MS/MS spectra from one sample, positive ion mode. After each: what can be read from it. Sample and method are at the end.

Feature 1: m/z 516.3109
63.9707 / 4; 79.0439 / 5; 79.0737 / 6; 86.0971 / 8 "C5H12N+"; 86.9188 / 5; 104.1073 / 54 "C5H14NO+"; 106.9763 / 5; 107.8882 / 5;
113.8503 / 5; 130.1324 / 5; 184.0733 / 100 "C5H15NO4P+"; 241.1622 / 5; 286.2209 / 6; 367.7330 / 5; 374.8153 / 5; 405.6519 / 7;
405.6686 / 6; 442.9356 / 5; 498.2976 / 10 "C26H45NO6P+"; 500.4715 / 5; 516.3081 / 20 "precursor"
Annotation: lysophosphatidylcholine; LPC 18:4; C26H46NO7P; [M+H]+. tR 851 s.

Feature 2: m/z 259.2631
55.0550 / 7 "C4H7+"; 57.0706 / 23 "C4H9+"; 69.0705 / 49 "C5H9+"; 71.0862 / 24 "C5H11+"; 81.0703 / 4; 83.0861 / 79 "C6H11+"; 85.1017 / 16 "C6H13+"; 95.0859 / 5 "C7H11+";
97.1015 / 100 "C7H13+"; 111.1170 / 59 "C8H15+"; 125.1326 / 18 "C9H17+"; 139.1479 / 5 "C10H19+"; 175.1478 / 3; 194.9405 / 16; 200.0915 / 31; 211.1075 / 13;
212.9510 / 14; 217.9564 / 23; 228.1309 / 6; 229.1181 / 38; 235.9668 / 8; 245.1568 / 5
Annotation: Ion C16H35O2+, likely [M+H]+ of C16H34O2; structure open. Class: Fatty Acyls. Estimated probability 0.93. tR 808 s.

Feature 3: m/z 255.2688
55.0550 / 11 "C4H7+"; 57.0706 / 31 "C4H9+"; 69.0705 / 65 "C5H9+"; 71.0862 / 26 "C5H11+"; 81.0705 / 5 "C6H9+"; 83.0861 / 84 "C6H11+"; 85.1017 / 21 "C6H13+"; 95.0859 / 5 "C7H11+";
97.1015 / 100 "C7H13+"; 109.1013 / 4 "C8H13+"; 111.1170 / 53 "C8H15+"; 125.1326 / 16 "C9H17+"; 195.1378 / 41; 199.0964 / 5; 213.9223 / 5; 215.1093 / 4;
215.1158 / 16; 236.9387 / 3; 237.1847 / 5
Annotation: Ion formula C17H35O+; adduct and structure open. Estimated probability 0.95. tR 842 s.

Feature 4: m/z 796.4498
69.0341 / 4 "C4H5O+"; 95.0496 / 8 "C6H7O+"; 97.0652 / 100 "C6H9O+"; 98.0685 / 12; 113.0599 / 17 "C6H9O2+"; 131.0702 / 16 "C6H11O3+"; 147.0652 / 4 "C6H11O4+"; 216.1461 / 5;
216.1528 / 7; 369.2058 / 4; 370.2090 / 4
Annotation: Ion C41H66NO14+, likely [M+NH4]+ of C41H62O14; structure open. Class: Steroids and steroid derivatives. Estimated probability 0.99. tR 831 s.
Ranked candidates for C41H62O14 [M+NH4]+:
CC1OC(OC2C(O)CC(OC3C(O)CC(OC4CCC5(C)C(CCC6C5CC(=O)C5(C)C(C7=CC(=O)OC7)CCC65O)C4)OC3C)OC2C)CC(O)C1O, p=0.23
CC(C=O)OC(CC=O)OC1C(O)CC(OC2C(O)CC(OC3CCC4(C)C(CCC5C4CC(O)C4(C)C(C6=CCOC6=O)CCC54O)C3)OC2C)OC1C, p=0.09
CC(C=O)OC(CC=O)OC1C(O)CC(OC2C(O)CC(OC3CCC4(C)C(CCC5C4CC(O)C4(C)C(C6=CC(=O)OC6)CCC54O)C3)OC2C)OC1C, p=0.06
CC1OC(OC2C(O)CC(OC3C(O)CC(OC4CCC5(C)C(CCC67OC68CC(O)C(C6=CC(=O)OC6)C8(C)CCC57)C4)OC3C)OC2C)CC(O)C1O (in silico), p=0.03
none of these, p=0.59

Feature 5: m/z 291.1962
81.0704 / 2; 95.0859 / 2; 109.0649 / 2 "C7H9O+"; 121.1013 / 3 "C9H13+"; 123.0806 / 9 "C8H11O+"; 135.0804 / 57 "C9H11O+"; 135.1167 / 2; 145.1011 / 3 "C11H13+";
149.0961 / 17 "C10H13O+"; 151.0753 / 2 "C9H11O2+"; 157.1011 / 2; 159.1167 / 2; 163.1117 / 2; 207.1379 / 3 "C13H19O2+"; 217.1586 / 2; 273.1847 / 10 "C18H25O2+";
291.1952 / 100 "precursor"
Annotation: Ion formula C18H27O3+; adduct and structure open. Estimated probability 1.00. tR 842 s.

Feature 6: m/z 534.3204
54.8961 / 4; 82.9987 / 4; 83.8685 / 4; 83.8840 / 4; 104.1073 / 34 "C5H14NO+"; 106.9859 / 4; 114.9363 / 4; 135.0984 / 4;
184.0732 / 100 "C5H15NO4P+"; 200.7814 / 4; 215.2228 / 12; 215.2280 / 32; 215.2360 / 56; 215.2418 / 13; 215.2590 / 5; 217.8705 / 7;
217.8751 / 10; 217.8799 / 9; 217.8847 / 7; 256.0975 / 4 "C15H14NO3+"; 266.0615 / 4; 275.3270 / 4; 304.2491 / 4 "C16H34NO4+"; 308.2076 / 5;
308.2377 / 5; 308.7022 / 4; 339.1384 / 4; 370.1145 / 4; 405.7965 / 4; 405.8195 / 7; 405.8384 / 5; 405.8546 / 5;
414.2190 / 4; 470.1429 / 5; 501.9715 / 5; 516.3082 / 17 "C26H47NO7P+"
Annotation: Ion formula C26H49NO8P+; adduct and structure open. Class: Glycerophospholipids. Estimated probability 0.93. tR 843 s.

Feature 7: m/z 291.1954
81.0705 / 4 "C6H9+"; 95.0859 / 9 "C7H11+"; 107.0858 / 4 "C8H11+"; 109.1014 / 4 "C8H13+"; 111.0806 / 23 "C7H11O+"; 119.0858 / 4 "C9H11+"; 121.1013 / 5 "C9H13+"; 123.0806 / 5 "C8H11O+";
133.1011 / 4 "C10H13+"; 135.0804 / 8 "C9H11O+"; 135.1170 / 4 "C10H15+"; 137.0961 / 6 "C9H13O+"; 145.1010 / 9 "C11H13+"; 147.1167 / 5 "C11H15+"; 149.0960 / 5 "C10H13O+"; 151.0752 / 57 "C9H11O2+";
155.1065 / 4 "C9H15O2+"; 161.0960 / 4 "C11H13O+"; 163.1116 / 4 "C11H15O+"; 171.1166 / 4 "C13H15+"; 173.1322 / 7 "C13H17+"; 175.1116 / 4 "C12H15O+"; 177.1272 / 4 "C12H17O+"; 179.1066 / 6 "C11H15O2+";
187.1116 / 6 "C13H15O+"; 189.1272 / 24 "C13H17O+"; 191.1429 / 5 "C13H19O+"; 197.1171 / 17 "C11H17O3+"; 207.1378 / 61 "C13H19O2+"; 215.1428 / 6 "C15H19O+"; 217.1225 / 4 "C14H17O2+"; 231.1741 / 5 "C16H23O+";
233.1534 / 23 "C15H21O2+"; 255.1740 / 7 "C18H23O+"; 273.1845 / 19 "C18H25O2+"; 291.1951 / 100 "precursor"
Annotation: Ion formula C18H27O3+; adduct and structure open. Estimated probability 0.99. tR 809 s.

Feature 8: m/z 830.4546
95.0495 / 5 "C6H7O+"; 97.0651 / 100 "C6H9O+"; 113.0598 / 9 "C6H9O2+"; 131.0702 / 9 "C6H11O3+"; 147.0650 / 6 "C6H11O4+"; 216.7894 / 12; 216.7960 / 12; 369.2052 / 5;
387.2156 / 5 "C23H31O5+"; 405.2274 / 3 "C23H33O6+"; 405.2644 / 3
Annotation: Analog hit: Gitoxin | CC1OC(OC2C(O)CC(OC3C(O)CC(OC4CCC5(C)C(CCC6C5CCC5(C)C(C7=CC(=O)OC7)C(O)CC65O)C4)OC3C)OC2C)CC(O)C1O | [M+NH4]+ | delta +31.9898 | +O2. Formula C41H64O16, [M+NH4]+. Treat the relationship as a lead only. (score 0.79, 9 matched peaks). tR 811 s.

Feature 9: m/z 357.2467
67.0549 / 8 "C5H7+"; 69.0706 / 4; 81.0705 / 14 "C6H9+"; 83.0861 / 4; 91.0579 / 3; 93.0703 / 8 "C7H9+"; 95.0163 / 17 "C2H7O2S+"; 95.0858 / 14 "C7H11+";
105.0701 / 4; 107.0857 / 11 "C8H11+"; 109.1014 / 7 "C8H13+"; 118.0320 / 6; 119.0858 / 7 "C9H11+"; 121.1012 / 11 "C9H13+"; 123.1170 / 4; 133.1012 / 7 "C10H13+";
135.1167 / 7 "C10H15+"; 147.1168 / 6 "C11H15+"; 149.1324 / 6 "C11H17+"; 161.0626 / 4; 161.1323 / 5 "C12H17+"; 173.0628 / 4 "C8H13O2S+"; 175.0786 / 4 "C8H15O2S+"; 175.1482 / 4;
201.0939 / 3; 217.8723 / 13; 217.8790 / 8; 231.1412 / 5 "C12H23O2S+"; 245.1566 / 12 "C13H25O2S+"; 245.2264 / 7 "C18H29+"; 263.2372 / 4; 281.1931 / 6 "C17H29OS+";
283.1720 / 5 "C16H27O2S+"; 321.2241 / 42 "C20H33OS+"; 339.2346 / 100 "C20H35O2S+"; 357.2433 / 18 "precursor"
Annotation: The ion is best explained as C20H37O3S+. tR 825 s.

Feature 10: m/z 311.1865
209.1171 / 47 "C12H17O3+"; 237.1120 / 100 "C13H17O4+"; 255.1225 / 20 "C13H19O5+"; 265.1796 / 9 "C16H25O3+"; 293.1745 / 7 "C17H25O4+"; 296.7476 / 4; 311.1847 / 6 "precursor"
Annotation: Ion formula probably C17H27O5+. Estimated probability 0.83. tR 864 s.

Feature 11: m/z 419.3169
57.0706 / 9 "C4H9+"; 69.0705 / 13 "C5H9+"; 71.0862 / 29 "C5H11+"; 81.0705 / 21 "C6H9+"; 83.0860 / 17 "C6H11+"; 85.1017 / 23 "C6H13+"; 93.0702 / 9 "C7H9+"; 95.0494 / 9 "C6H7O+";
95.0859 / 34 "C7H11+"; 107.0857 / 16 "C8H11+"; 109.1014 / 22 "C8H13+"; 119.0856 / 13 "C9H11+"; 121.1013 / 17 "C9H13+"; 123.1170 / 14 "C9H15+"; 131.0854 / 7 "C10H11+"; 133.1013 / 13 "C10H13+";
135.1168 / 15 "C10H15+"; 137.1324 / 8 "C10H17+"; 145.1009 / 10 "C11H13+"; 147.1167 / 15 "C11H15+"; 149.0233 / 22 "C8H5O3+"; 149.0959 / 10 "C10H13O+"; 149.1325 / 18 "C11H17+"; 159.0803 / 7 "C11H11O+";
159.1166 / 13 "C12H15+"; 161.0960 / 12 "C11H13O+"; 161.1323 / 13 "C12H17+"; 163.1479 / 11 "C12H19+"; 216.1901 / 11; 216.1965 / 37; 329.2839 / 8 "C23H37O+"; 373.3100 / 8 "C25H41O2+";
383.2939 / 20 "C26H39O2+"; 389.3044 / 8 "C25H41O3+"; 401.3047 / 53 "C26H41O3+"; 419.3149 / 100 "precursor"
Annotation: Ion formula C26H43O4+; adduct and structure open. Estimated probability 0.93. tR 818 s.

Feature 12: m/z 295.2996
55.0550 / 2 "C4H7+"; 57.0706 / 17 "C4H9+"; 67.0549 / 4 "C5H7+"; 69.0705 / 24 "C5H9+"; 71.0862 / 20 "C5H11+"; 81.0704 / 28 "C6H9+"; 83.0861 / 33 "C6H11+"; 85.0653 / 21 "C5H9O+";
85.1017 / 12 "C6H13+"; 95.0859 / 37 "C7H11+"; 97.1015 / 33 "C7H13+"; 99.0443 / 2; 99.0808 / 17 "C6H11O+"; 109.1014 / 25 "C8H13+"; 111.1171 / 31 "C8H15+"; 113.0963 / 3 "C7H13O+";
121.1013 / 4 "C9H13+"; 123.1170 / 21 "C9H15+"; 125.1326 / 15 "C9H17+"; 127.1117 / 3 "C8H15O+"; 135.1167 / 3 "C10H15+"; 137.0597 / 2; 137.1324 / 10 "C10H17+"; 139.1480 / 5 "C10H19+";
145.1010 / 2; 149.1323 / 3 "C11H17+"; 151.1480 / 10 "C11H19+"; 165.1637 / 3 "C12H21+"; 215.9758 / 10; 254.9490 / 2; 277.1795 / 3; 277.1992 / 11;
277.2160 / 9; 277.2889 / 4 "C20H37+"; 278.1749 / 3; 295.2994 / 100 "precursor"
Annotation: Ion formula C20H39O+; adduct and structure open. Estimated probability 0.99. tR 808 s.

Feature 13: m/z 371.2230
81.0705 / 5 "C6H9+"; 89.0602 / 5; 95.0860 / 6 "C7H11+"; 107.0859 / 9 "C8H11+"; 109.1014 / 6 "C8H13+"; 119.0857 / 4 "C9H11+"; 121.1014 / 5 "C9H13+"; 131.0857 / 4;
133.0860 / 5; 133.1012 / 6 "C10H13+"; 135.1169 / 7 "C10H15+"; 145.1013 / 8 "C11H13+"; 147.1167 / 13 "C11H15+"; 149.1324 / 5 "C11H17+"; 156.1496 / 5; 157.1011 / 8 "C12H13+";
159.1167 / 10 "C12H15+"; 161.1324 / 15 "C12H17+"; 173.1325 / 7 "C13H17+"; 189.0909 / 6 "C12H13O2+"; 191.0701 / 6 "C11H11O3+"; 199.1481 / 4 "C15H19+"; 215.1064 / 4 "C14H15O2+"; 227.1064 / 13 "C15H15O2+";
241.1225 / 4 "C16H17O2+"; 245.1170 / 13 "C15H17O3+"; 253.1221 / 5 "C17H17O2+"; 259.1329 / 5 "C16H19O3+"; 271.1327 / 5 "C17H19O3+"; 289.1948 / 11 "C22H25+"; 307.2054 / 17 "C22H27O+"; 317.1902 / 11 "C23H25O+";
325.2159 / 12 "C22H29O2+"; 335.2003 / 77 "C23H27O2+"; 353.2109 / 100 "C23H29O3+"; 371.2214 / 53 "precursor"
Annotation: Ion formula C23H31O4+; adduct and structure open. Estimated probability 1.00. tR 833 s.

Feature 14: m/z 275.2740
57.0707 / 5 "C4H9+"; 67.0549 / 3 "C5H7+"; 69.0705 / 8 "C5H9+"; 71.0862 / 5 "C5H11+"; 79.0548 / 2; 81.0705 / 21 "C6H9+"; 83.0861 / 16 "C6H11+"; 85.1017 / 2;
93.0703 / 12 "C7H9+"; 95.0859 / 26 "C7H11+"; 97.1016 / 8 "C7H13+"; 107.0858 / 18 "C8H11+"; 109.1014 / 26 "C8H13+"; 111.1171 / 4 "C8H15+"; 121.1013 / 30 "C9H13+"; 123.1170 / 16 "C9H15+";
135.1168 / 45 "C10H15+"; 137.1324 / 6 "C10H17+"; 149.1324 / 69 "C11H17+"; 151.1481 / 3 "C11H19+"; 163.1480 / 22 "C12H19+"; 165.1637 / 4 "C12H21+"; 177.1636 / 7 "C13H21+"; 179.1793 / 4 "C13H23+";
191.1792 / 4 "C14H23+"; 193.1951 / 3 "C14H25+"; 205.1950 / 4 "C15H25+"; 219.2106 / 6 "C16H27+"; 275.2732 / 100 "precursor"
Annotation: Ion formula C20H35+; adduct and structure open. Estimated probability 1.00. tR 817 s.

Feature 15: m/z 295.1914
81.0704 / 5 "C6H9+"; 90.9770 / 5; 95.0859 / 5 "C7H11+"; 104.1073 / 6; 107.0858 / 3; 109.1015 / 3; 111.0442 / 13 "C6H7O2+"; 121.1013 / 7 "C9H13+";
123.0805 / 4; 123.1168 / 5 "C9H15+"; 133.1012 / 5 "C10H13+"; 135.1168 / 8 "C10H15+"; 137.0597 / 95 "C8H9O2+"; 137.1324 / 5 "C10H17+"; 147.1168 / 6 "C11H15+"; 149.0960 / 7 "C10H13O+";
149.1324 / 6 "C11H17+"; 161.0960 / 6 "C11H13O+"; 163.1117 / 5 "C11H15O+"; 165.0908 / 4; 175.1115 / 4 "C12H15O+"; 179.1065 / 7 "C11H15O2+"; 184.0732 / 9; 193.1222 / 5 "C12H17O2+";
203.1793 / 14 "C15H23+"; 213.1635 / 7 "C16H21+"; 221.1899 / 6 "C15H25O+"; 231.1742 / 31 "C16H23O+"; 241.1584 / 5 "C17H21O+"; 248.9233 / 4; 249.1847 / 35 "C16H25O2+"; 254.9489 / 7;
275.1489 / 5; 277.1797 / 100 "C17H25O3+"; 277.2159 / 8; 295.1886 / 49 "precursor"
Annotation: Ion C17H27O4+, likely [M+H]+ of C17H26O4; structure open. Estimated probability 0.83. tR 866 s.

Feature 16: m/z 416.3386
60.0816 / 6 "C3H10N+"; 85.0290 / 39 "C4H5O2+"; 144.1018 / 2 "C7H14NO2+"; 219.2105 / 2 "C16H27+"; 237.2214 / 4 "C16H29O+"; 255.1586 / 2; 269.1745 / 2; 283.1904 / 2;
339.2531 / 14 "C20H35O4+"; 405.7493 / 1; 416.3369 / 100 "precursor"
Annotation: Level 3: CAR 16:0;O | C23H45NO5 | [M+H]+. Only the carbons, unsaturation and extra oxygens of the chain are known. tR 851 s.

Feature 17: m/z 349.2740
95.0860 / 1 "C7H11+"; 119.0857 / 1 "C9H11+"; 121.1013 / 1 "C9H13+"; 123.0806 / 1 "C8H11O+"; 133.1012 / 1 "C10H13+"; 147.1168 / 1 "C11H15+"; 149.1325 / 1 "C11H17+"; 159.1168 / 1 "C12H15+";
161.1323 / 1 "C12H17+"; 231.1593 / 1; 291.2320 / 1 "C19H31O2+"; 293.2110 / 11 "C18H29O3+"; 303.2683 / 1 "C21H35O+"; 313.2527 / 1 "C22H33O+"; 331.2631 / 10 "C22H35O2+"; 349.2737 / 100 "precursor"
Annotation: Ion formula C22H37O3+; adduct and structure open. Estimated probability 0.99. tR 848 s.
Ranked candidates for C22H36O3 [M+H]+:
CC(=O)OC1CCC2(C)C(CCC3C2CCC2(C)C3CCC2(C)O)C1, p=0.16
CCCC=Cc1oc(CCCCCCCCCCC(=O)O)c(C)c1C, p=0.10
none of these, p=0.74

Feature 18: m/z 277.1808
81.0704 / 5 "C6H9+"; 93.0703 / 3; 95.0859 / 6 "C7H11+"; 107.0857 / 4 "C8H11+"; 109.1013 / 3; 111.0442 / 11 "C6H7O2+"; 121.1013 / 8 "C9H13+"; 125.0598 / 3;
133.1012 / 4; 135.1168 / 14 "C10H15+"; 137.0596 / 100 "C8H9O2+"; 147.1167 / 6 "C11H15+"; 149.0960 / 5 "C10H13O+"; 149.1324 / 6 "C11H17+"; 161.0959 / 6 "C11H13O+"; 163.1116 / 3;
175.1116 / 5 "C12H15O+"; 179.1065 / 4; 203.1793 / 8 "C15H23+"; 213.1636 / 4 "C16H21+"; 213.9225 / 23; 231.1742 / 12 "C16H23O+"; 231.9332 / 9; 235.1692 / 10 "C15H23O2+";
236.9384 / 11; 241.1587 / 3; 249.1848 / 7 "C16H25O2+"; 277.1788 / 49 "precursor"
Annotation: Ion formula C17H25O3+; adduct and structure open. Estimated probability 1.00. tR 861 s.

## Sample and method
Species: Euploea core
Instrument: Q Exactive
Study design: Untargeted metabolomics of a gut segment (midgut, MG1) from the butterfly Euploea core.
Title: Euploeacore ECMG1gutsegment untargeted mzxml
